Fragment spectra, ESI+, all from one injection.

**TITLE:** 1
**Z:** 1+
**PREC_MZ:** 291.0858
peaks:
[123.0441,51] = C7H7O2+
[124.0474,5]
[139.0391,100] = C7H7O3+
[140.0424,8]
[147.0441,17] = C9H7O2+
[151.0390,3] = C8H7O3+
[161.0599,4] = C10H9O2+
[165.0548,18] = C9H9O3+
[207.0654,8] = C11H11O4+ loss of C4H4O2
[291.0859,6] = C15H15O6+ (precursor)
Result: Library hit: epicatechin; C15H14O6; [M+H]+; Oc1cc(O)c2c(c1)OC(c1ccc(O)c(O)c1)C(O)C2. Ambiguous: 3`,4,4`,5,7-Pentahydroxyflavan (Oc1cc(O)c2c(c1)OC(c1ccc(O)c(O)c1)CC2O) fits too. (Flavonoids). Observed at 97 s.

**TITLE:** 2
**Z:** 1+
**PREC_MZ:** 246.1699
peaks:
[85.0285,60] = C4H5O2+
[95.0492,41] = C6H7O+
[99.0441,53] = C5H7O2+
[103.0390,39] = C4H7O3+
[124.0870,51]
[145.0496,58] = C6H9O4+
[165.0914,45] = C10H13O2+ loss of C2H11NO2
[183.1017,100] = C10H15O3+ loss of C2H9NO
[193.0862,46]
[211.0965,80]
Result: The ion is C12H24NO4+. Confidence 0.91. Observed at 98 s.
Chance of each structure for C12H20O4 [M+NH4]+: 7% ethyl 5-(3-methyl-5-oxooxolan-2-yl)pentanoate, CCOC(=O)CCCCC1OC(=O)CC1C; 93% not listed

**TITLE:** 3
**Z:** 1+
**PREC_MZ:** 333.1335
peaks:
[87.0441,5] = C4H7O2+
[105.0335,4]
[137.0597,83] = C8H9O2+
[138.0630,8]
[149.0598,60] = C9H9O2+
[150.0632,6]
[167.0704,100] = C9H11O3+
[168.0735,9]
[283.0962,2]
[288.0986,8]
Result: The ion is C18H21O6+. Confidence 1.00. Observed at 98 s.

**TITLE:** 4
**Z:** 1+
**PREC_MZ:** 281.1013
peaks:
[81.0337,100] = C5H5O+
[185.0808,37] = C9H13O4+ loss of C5H4O2
[191.0702,20] = C11H11O3+ loss of C3H6O3
[204.0783,25] = C12H12O3+•
[220.0732,21] = C12H12O4+•
[221.0809,60] = C12H13O4+ loss of C2H4O2
[223.0957,18] = C12H15O4+ loss of C2H2O2
[235.0965,27] = C13H15O4+ loss of CH2O2
[263.0912,100] = C14H15O5+ loss of H2O
[281.1010,35] = C14H17O6+ (precursor)
Result: The ion is C14H17O6+. Confidence 0.99. Observed at 100 s.

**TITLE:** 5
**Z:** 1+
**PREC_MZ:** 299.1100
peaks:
[185.0808,53] = C9H13O4+
[194.0573,100] = C10H10O4+•
[197.0809,27] = C10H13O4+
[209.0807,44] = C11H13O4+ loss of C3H6O3
[223.0549,26]
[251.0913,31] = C13H15O5+ loss of CH4O2
[259.0650,53]
[263.0912,23] = C14H15O5+ loss of 2 H2O
[268.0699,37]
[299.1100,29] = C14H19O7+ (precursor)
Result: The ion is C14H19O7+. Confidence 0.98. Observed at 100 s.

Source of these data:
Source: Homo sapiens
Mass spectrometer: Q Exactive
Method: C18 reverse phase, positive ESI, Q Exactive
Extract: ethanol-water (9:1)
Time: day 5
Material: arm skin swab
Tags: SEED, untargeted metabolomics, fecal
Accession: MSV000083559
